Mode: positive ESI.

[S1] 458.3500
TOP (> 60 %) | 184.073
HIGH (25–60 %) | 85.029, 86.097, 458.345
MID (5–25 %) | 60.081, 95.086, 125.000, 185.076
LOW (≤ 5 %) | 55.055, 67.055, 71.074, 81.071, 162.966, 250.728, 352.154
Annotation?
[M+H]+ of CAR 18:1;O2, C25H47NO6 (rule-based lipid annotation). Elutes at 5.8 min.
Fragment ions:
55.055 C4H7+
60.081 C3H10N+
85.029 C4H5O2+
86.097 C5H12N+
95.086 C7H11+
458.345 C25H48NO6+ precursor

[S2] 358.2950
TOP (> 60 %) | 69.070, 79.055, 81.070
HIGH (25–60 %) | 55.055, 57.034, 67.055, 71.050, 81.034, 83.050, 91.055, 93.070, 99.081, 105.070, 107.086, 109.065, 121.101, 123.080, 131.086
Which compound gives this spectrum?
The ion is C20H40NO4+. Elutes at 6.2 min.
Fragment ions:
55.055 C4H7+
57.034 C3H5O+
67.055 C5H7+
69.070 C5H9+
71.050 C4H7O+
79.055 C6H7+
81.034 C5H5O+
81.070 C6H9+
83.050 C5H7O+
91.055 C7H7+
93.070 C7H9+
99.081 C6H11O+
105.070 C8H9+
107.086 C8H11+
109.065 C7H9O+
121.101 C9H13+
123.080 C8H11O+
131.086 C10H11+

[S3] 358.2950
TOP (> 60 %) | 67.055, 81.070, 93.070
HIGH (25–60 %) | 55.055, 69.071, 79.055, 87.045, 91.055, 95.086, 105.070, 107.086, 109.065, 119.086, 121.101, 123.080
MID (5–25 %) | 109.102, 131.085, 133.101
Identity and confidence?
The ion is C20H40NO4+. Elutes at 6.3 min.
Fragment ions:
55.055 C4H7+
67.055 C5H7+
69.071 C5H9+
79.055 C6H7+
81.070 C6H9+
87.045 C4H7O2+
91.055 C7H7+
93.070 C7H9+
95.086 C7H11+
105.070 C8H9+
107.086 C8H11+
109.065 C7H9O+
109.102 C8H13+
119.086 C9H11+
121.101 C9H13+
123.080 C8H11O+
131.085 C10H11+
133.101 C10H13+

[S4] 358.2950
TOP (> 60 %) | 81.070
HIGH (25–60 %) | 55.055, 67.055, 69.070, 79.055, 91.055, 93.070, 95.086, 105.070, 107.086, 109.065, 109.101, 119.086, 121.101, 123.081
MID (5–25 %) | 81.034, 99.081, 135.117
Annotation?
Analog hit: 14-hydroxy-14-(hydroxymethyl)-5,9-dimethyltetracyclo[11.2.1.0,.0,]hexadecane-5-carboxylic acid | CC1(C(=O)O)CCCC2(C)C3CCC4CC3(CCC12)CC4(O)CO | [M+NH4]+ | delta +4.0313 | +H4. (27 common, 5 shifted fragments) Likely C20H36O4, observed as [M+NH4]+. Probably four more hydrogens; the site is not known. The scaffold is a hypothesis. Elutes at 6.3 min.
Fragment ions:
55.055 C4H7+
67.055 C5H7+
69.070 C5H9+
79.055 C6H7+
81.070 C6H9+
91.055 C7H7+
93.070 C7H9+
95.086 C7H11+
99.081 C6H11O+
105.070 C8H9+
107.086 C8H11+
109.065 C7H9O+
109.101 C8H13+
119.086 C9H11+
121.101 C9H13+
123.081 C8H11O+
135.117 C10H15+

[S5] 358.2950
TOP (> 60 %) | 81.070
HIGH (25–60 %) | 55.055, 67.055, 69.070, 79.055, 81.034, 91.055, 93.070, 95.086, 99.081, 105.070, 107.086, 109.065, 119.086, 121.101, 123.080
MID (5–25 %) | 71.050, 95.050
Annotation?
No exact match. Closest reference: 14-hydroxy-14-(hydroxymethyl)-5,9-dimethyltetracyclo[11.2.1.0,.0,]hexadecane-5-carboxylic acid, CC1(C(=O)O)CCCC2(C)C3CCC4CC3(CCC12)CC4(O)CO ([M+NH4]+ 354.2639), shifted by +4.0313 (+H4). 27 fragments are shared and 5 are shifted. That gives C20H36O4 ([M+NH4]+). The formula is firmer than the structure. Elutes at 6.3 min.
Fragment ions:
55.055 C4H7+
67.055 C5H7+
69.070 C5H9+
71.050 C4H7O+
79.055 C6H7+
81.070 C6H9+
91.055 C7H7+
93.070 C7H9+
95.050 C6H7O+
95.086 C7H11+
99.081 C6H11O+
105.070 C8H9+
107.086 C8H11+
109.065 C7H9O+
119.086 C9H11+
121.101 C9H13+
123.080 C8H11O+

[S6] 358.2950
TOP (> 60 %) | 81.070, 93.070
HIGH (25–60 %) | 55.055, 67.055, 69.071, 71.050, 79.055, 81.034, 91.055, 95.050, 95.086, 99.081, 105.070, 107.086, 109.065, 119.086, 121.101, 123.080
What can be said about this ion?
The ion is C20H40NO4+. Elutes at 6.3 min.
Fragment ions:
55.055 C4H7+
67.055 C5H7+
69.071 C5H9+
71.050 C4H7O+
79.055 C6H7+
81.034 C5H5O+
81.070 C6H9+
91.055 C7H7+
93.070 C7H9+
95.050 C6H7O+
95.086 C7H11+
99.081 C6H11O+
105.070 C8H9+
107.086 C8H11+
109.065 C7H9O+
119.086 C9H11+
121.101 C9H13+
123.080 C8H11O+

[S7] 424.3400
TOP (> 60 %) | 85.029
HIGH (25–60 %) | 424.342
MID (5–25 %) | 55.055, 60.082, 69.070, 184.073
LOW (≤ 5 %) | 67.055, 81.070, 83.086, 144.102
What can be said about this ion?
The ion is C25H46NO4+. Class: Fatty Acyls. Elutes at 6.4 min.
Fragment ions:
55.055 C4H7+
60.082 C3H10N+
69.070 C5H9+
81.070 C6H9+
85.029 C4H5O2+
424.342 C25H46NO4+ precursor

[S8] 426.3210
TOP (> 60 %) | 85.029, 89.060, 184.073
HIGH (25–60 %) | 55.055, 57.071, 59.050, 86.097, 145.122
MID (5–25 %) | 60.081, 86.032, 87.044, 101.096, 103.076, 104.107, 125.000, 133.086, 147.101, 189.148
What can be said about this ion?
acylcarnitine; CAR 17:2;O; C24H43NO5; [M+H]+. Only the carbons, unsaturation and extra oxygens of the chain are known. Elutes at 6.4 min.
Fragment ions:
55.055 C4H7+
57.071 C4H9+
59.050 C3H7O+
60.081 C3H10N+
85.029 C4H5O2+
86.097 C5H12N+
87.044 C4H7O2+
101.096 C6H13O+
103.076 C5H11O2+
104.107 C5H14NO+
145.122 C8H17O2+
147.101 C7H15O3+
189.148 C10H21O3+

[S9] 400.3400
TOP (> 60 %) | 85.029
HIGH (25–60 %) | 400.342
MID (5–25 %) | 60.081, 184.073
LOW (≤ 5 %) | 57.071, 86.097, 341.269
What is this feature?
The ion is C23H46NO4+. Class: Fatty Acyls. Elutes at 6.6 min.
Fragment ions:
60.081 C3H10N+
85.029 C4H5O2+
341.269 C20H37O4+ loss of C3H9N
400.342 C23H46NO4+ precursor

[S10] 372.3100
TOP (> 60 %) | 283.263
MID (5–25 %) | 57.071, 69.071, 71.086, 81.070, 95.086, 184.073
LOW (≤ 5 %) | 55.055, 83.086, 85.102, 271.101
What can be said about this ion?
The ion is C21H42NO4+. Elutes at 6.7 min.
Fragment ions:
57.071 C4H9+
69.071 C5H9+
71.086 C5H11+
81.070 C6H9+
95.086 C7H11+
283.263 C18H35O2+ loss of C3H7NO2

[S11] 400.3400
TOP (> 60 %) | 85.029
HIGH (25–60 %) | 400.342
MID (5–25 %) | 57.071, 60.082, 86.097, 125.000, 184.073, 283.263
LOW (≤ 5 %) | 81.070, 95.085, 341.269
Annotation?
Fragments are those of a acylcarnitine. Mass fits CAR 16:0, C23H45NO4, as [M+H]+. Elutes at 6.7 min.
Fragment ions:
57.071 C4H9+
60.082 C3H10N+
85.029 C4H5O2+
86.097 C5H12N+
283.263 C18H35O2+ loss of C5H11NO2
341.269 C20H37O4+ loss of C3H9N
400.342 C23H46NO4+ precursor

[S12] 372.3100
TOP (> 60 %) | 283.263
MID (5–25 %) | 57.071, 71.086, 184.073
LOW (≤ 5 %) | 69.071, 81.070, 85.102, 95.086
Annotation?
The ion is C21H42NO4+. Elutes at 6.7 min.
Fragment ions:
57.071 C4H9+
71.086 C5H11+
95.086 C7H11+
283.263 C18H35O2+ loss of C3H7NO2

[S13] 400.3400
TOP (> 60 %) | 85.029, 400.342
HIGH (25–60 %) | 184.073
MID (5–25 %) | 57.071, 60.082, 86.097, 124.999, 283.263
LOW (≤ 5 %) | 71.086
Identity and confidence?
acylcarnitine; CAR 16:0; C23H45NO4; [M+H]+. Elutes at 6.7 min.
Fragment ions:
57.071 C4H9+
60.082 C3H10N+
85.029 C4H5O2+
86.097 C5H12N+
283.263 C18H35O2+ loss of C5H11NO2
400.342 C23H46NO4+ precursor

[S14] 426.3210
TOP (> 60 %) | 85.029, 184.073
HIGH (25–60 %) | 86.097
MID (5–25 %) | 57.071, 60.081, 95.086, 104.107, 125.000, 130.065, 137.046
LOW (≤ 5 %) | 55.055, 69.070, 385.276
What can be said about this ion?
Fragments are those of a acylcarnitine. Mass fits CAR 17:2;O, C24H43NO5, as [M+H]+. Elutes at 6.7 min.
Fragment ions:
57.071 C4H9+
60.081 C3H10N+
85.029 C4H5O2+
86.097 C5H12N+
95.086 C7H11+
104.107 C5H14NO+
130.065 C9H8N+
137.046 C4H9O5+

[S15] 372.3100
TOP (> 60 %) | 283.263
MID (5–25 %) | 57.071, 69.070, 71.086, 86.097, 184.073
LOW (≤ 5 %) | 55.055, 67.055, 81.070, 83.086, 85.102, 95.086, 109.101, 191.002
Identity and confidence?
The ion is C21H42NO4+. Elutes at 6.7 min.
Fragment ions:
57.071 C4H9+
67.055 C5H7+
69.070 C5H9+
71.086 C5H11+
81.070 C6H9+
85.102 C6H13+
86.097 C5H12N+
95.086 C7H11+
283.263 C18H35O2+ loss of C3H7NO2

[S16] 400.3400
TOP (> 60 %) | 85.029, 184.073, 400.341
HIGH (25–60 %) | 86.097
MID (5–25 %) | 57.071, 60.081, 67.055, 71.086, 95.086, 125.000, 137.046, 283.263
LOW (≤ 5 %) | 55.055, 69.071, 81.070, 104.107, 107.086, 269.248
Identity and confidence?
Fragments are those of a acylcarnitine. Mass fits CAR 16:0, C23H45NO4, as [M+H]+. Elutes at 6.7 min.
Fragment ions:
57.071 C4H9+
60.081 C3H10N+
67.055 C5H7+
69.071 C5H9+
71.086 C5H11+
85.029 C4H5O2+
86.097 C5H12N+
95.086 C7H11+
104.107 C5H14NO+
107.086 C8H11+
283.263 C18H35O2+ loss of C5H11NO2
400.341 C23H46NO4+ precursor

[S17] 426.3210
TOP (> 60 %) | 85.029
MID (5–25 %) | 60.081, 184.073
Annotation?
[M+H]+ of CAR 17:2;O, C24H43NO5 (rule-based lipid annotation). The places of the oxygens and of any double bond are not determined. Elutes at 6.7 min.
Fragment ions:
60.081 C3H10N+
85.029 C4H5O2+

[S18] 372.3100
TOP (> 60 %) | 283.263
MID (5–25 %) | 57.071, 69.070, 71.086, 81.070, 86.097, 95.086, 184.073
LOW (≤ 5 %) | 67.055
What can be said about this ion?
The ion is C21H42NO4+. Elutes at 6.7 min.
Fragment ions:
57.071 C4H9+
69.070 C5H9+
71.086 C5H11+
81.070 C6H9+
86.097 C5H12N+
95.086 C7H11+
283.263 C18H35O2+ loss of C3H7NO2

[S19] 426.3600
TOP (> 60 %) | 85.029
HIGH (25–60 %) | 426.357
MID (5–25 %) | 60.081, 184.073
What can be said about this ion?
The ion is C25H48NO4+. Class: Fatty Acyls. Elutes at 6.7 min.
Fragment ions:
60.081 C3H10N+
85.029 C4H5O2+
426.357 C25H48NO4+ precursor

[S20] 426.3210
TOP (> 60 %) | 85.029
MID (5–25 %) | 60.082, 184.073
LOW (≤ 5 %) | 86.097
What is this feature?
acylcarnitine; CAR 17:2;O; C24H43NO5; [M+H]+. Elutes at 6.8 min.
Fragment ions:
60.082 C3H10N+
85.029 C4H5O2+
86.097 C5H12N+

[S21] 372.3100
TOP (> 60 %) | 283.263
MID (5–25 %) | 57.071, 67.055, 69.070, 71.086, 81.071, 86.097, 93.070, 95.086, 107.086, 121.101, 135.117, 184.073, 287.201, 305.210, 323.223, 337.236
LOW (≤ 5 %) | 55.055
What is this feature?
The ion is C21H42NO4+. Elutes at 6.8 min.
Fragment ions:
55.055 C4H7+
57.071 C4H9+
67.055 C5H7+
69.070 C5H9+
71.086 C5H11+
81.071 C6H9+
86.097 C5H12N+
93.070 C7H9+
95.086 C7H11+
107.086 C8H11+
121.101 C9H13+
135.117 C10H15+
283.263 C18H35O2+ loss of C3H7NO2

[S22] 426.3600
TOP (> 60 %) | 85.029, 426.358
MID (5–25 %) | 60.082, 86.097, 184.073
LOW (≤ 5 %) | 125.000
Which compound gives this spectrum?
The ion is C25H48NO4+. Class: Fatty Acyls. Elutes at 6.8 min.
Fragment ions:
60.082 C3H10N+
85.029 C4H5O2+
86.097 C5H12N+
426.358 C25H48NO4+ precursor

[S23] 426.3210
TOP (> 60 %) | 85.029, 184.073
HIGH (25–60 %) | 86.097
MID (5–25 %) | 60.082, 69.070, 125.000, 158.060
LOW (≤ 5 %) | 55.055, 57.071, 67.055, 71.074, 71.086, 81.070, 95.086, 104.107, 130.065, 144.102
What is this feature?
CAR 17:2;O, C24H43NO5, [M+H]+; acylcarnitine by its class-specific fragments. Elutes at 6.8 min.
Fragment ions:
57.071 C4H9+
60.082 C3H10N+
67.055 C5H7+
69.070 C5H9+
85.029 C4H5O2+
86.097 C5H12N+
95.086 C7H11+
130.065 C9H8N+
158.060 C10H8NO+

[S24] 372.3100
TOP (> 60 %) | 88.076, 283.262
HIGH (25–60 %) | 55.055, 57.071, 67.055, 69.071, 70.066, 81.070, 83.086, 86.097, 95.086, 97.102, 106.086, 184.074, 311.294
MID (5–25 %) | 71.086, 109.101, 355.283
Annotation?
Precursor ion composition C21H42NO4+; no structure assigned. Elutes at 7.0 min.
Fragment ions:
55.055 C4H7+
57.071 C4H9+
67.055 C5H7+
69.071 C5H9+
71.086 C5H11+
81.070 C6H9+
83.086 C6H11+
95.086 C7H11+
97.102 C7H13+
109.101 C8H13+
283.262 C18H35O2+ loss of C3H7NO2
311.294 C20H39O2+ loss of CH3NO2
355.283 C21H39O4+ loss of NH3

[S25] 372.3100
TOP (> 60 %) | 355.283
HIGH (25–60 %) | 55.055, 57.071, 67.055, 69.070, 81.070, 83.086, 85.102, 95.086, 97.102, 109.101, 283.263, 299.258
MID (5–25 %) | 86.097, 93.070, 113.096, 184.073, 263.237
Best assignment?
The ion is C21H42NO4+. Elutes at 7.1 min.
Fragment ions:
55.055 C4H7+
57.071 C4H9+
67.055 C5H7+
69.070 C5H9+
81.070 C6H9+
83.086 C6H11+
85.102 C6H13+
93.070 C7H9+
95.086 C7H11+
97.102 C7H13+
109.101 C8H13+
113.096 C7H13O+
263.237 C18H31O+ loss of C3H11NO3
283.263 C18H35O2+ loss of C3H7NO2
299.258 C18H35O3+ loss of C3H7NO
355.283 C21H39O4+ loss of NH3

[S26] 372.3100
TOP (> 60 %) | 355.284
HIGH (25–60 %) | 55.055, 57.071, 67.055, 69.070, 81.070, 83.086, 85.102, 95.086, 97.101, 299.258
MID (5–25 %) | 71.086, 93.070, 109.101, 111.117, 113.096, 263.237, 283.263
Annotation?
The ion is C21H42NO4+. Elutes at 7.1 min.
Fragment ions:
55.055 C4H7+
57.071 C4H9+
67.055 C5H7+
69.070 C5H9+
71.086 C5H11+
81.070 C6H9+
83.086 C6H11+
85.102 C6H13+
93.070 C7H9+
95.086 C7H11+
97.101 C7H13+
109.101 C8H13+
111.117 C8H15+
113.096 C7H13O+
263.237 C18H31O+ loss of C3H11NO3
283.263 C18H35O2+ loss of C3H7NO2
299.258 C18H35O3+ loss of C3H7NO
355.284 C21H39O4+ loss of NH3

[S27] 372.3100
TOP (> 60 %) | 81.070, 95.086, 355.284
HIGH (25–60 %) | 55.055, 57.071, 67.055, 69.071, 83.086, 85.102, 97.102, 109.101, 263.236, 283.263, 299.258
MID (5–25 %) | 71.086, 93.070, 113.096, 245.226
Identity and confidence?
The ion is C21H42NO4+. Elutes at 7.2 min.
Fragment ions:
55.055 C4H7+
57.071 C4H9+
67.055 C5H7+
69.071 C5H9+
71.086 C5H11+
81.070 C6H9+
83.086 C6H11+
85.102 C6H13+
93.070 C7H9+
95.086 C7H11+
97.102 C7H13+
109.101 C8H13+
113.096 C7H13O+
245.226 C18H29+ loss of C3H13NO4
263.236 C18H31O+ loss of C3H11NO3
283.263 C18H35O2+ loss of C3H7NO2
299.258 C18H35O3+ loss of C3H7NO
355.284 C21H39O4+ loss of NH3

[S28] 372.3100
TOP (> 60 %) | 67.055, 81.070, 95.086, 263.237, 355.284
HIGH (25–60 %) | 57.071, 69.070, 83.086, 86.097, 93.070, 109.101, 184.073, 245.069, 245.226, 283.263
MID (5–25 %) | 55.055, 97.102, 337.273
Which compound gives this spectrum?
The ion is C21H42NO4+. Elutes at 7.3 min.
Fragment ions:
55.055 C4H7+
57.071 C4H9+
67.055 C5H7+
69.070 C5H9+
81.070 C6H9+
83.086 C6H11+
93.070 C7H9+
95.086 C7H11+
97.102 C7H13+
109.101 C8H13+
245.226 C18H29+ loss of C3H13NO4
263.237 C18H31O+ loss of C3H11NO3
283.263 C18H35O2+ loss of C3H7NO2
337.273 C21H37O3+ loss of H2O + NH3
355.284 C21H39O4+ loss of NH3

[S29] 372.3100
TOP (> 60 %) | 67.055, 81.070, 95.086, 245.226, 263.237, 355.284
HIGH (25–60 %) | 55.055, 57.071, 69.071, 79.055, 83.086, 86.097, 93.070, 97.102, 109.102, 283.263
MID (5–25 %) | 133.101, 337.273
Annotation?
The ion is C21H42NO4+. Elutes at 7.3 min.
Fragment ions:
55.055 C4H7+
57.071 C4H9+
67.055 C5H7+
69.071 C5H9+
79.055 C6H7+
81.070 C6H9+
83.086 C6H11+
93.070 C7H9+
95.086 C7H11+
97.102 C7H13+
109.102 C8H13+
133.101 C10H13+
245.226 C18H29+ loss of C3H13NO4
263.237 C18H31O+ loss of C3H11NO3
283.263 C18H35O2+ loss of C3H7NO2
337.273 C21H37O3+ loss of H2O + NH3
355.284 C21H39O4+ loss of NH3

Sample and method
Organism or sample type: Papio
Mass spectrometer: Q Exactive
Preparation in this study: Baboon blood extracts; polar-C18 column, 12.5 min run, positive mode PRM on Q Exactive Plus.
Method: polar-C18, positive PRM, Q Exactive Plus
Material: blood
Data set: Massive UTEP BB Pos PRM 04192019
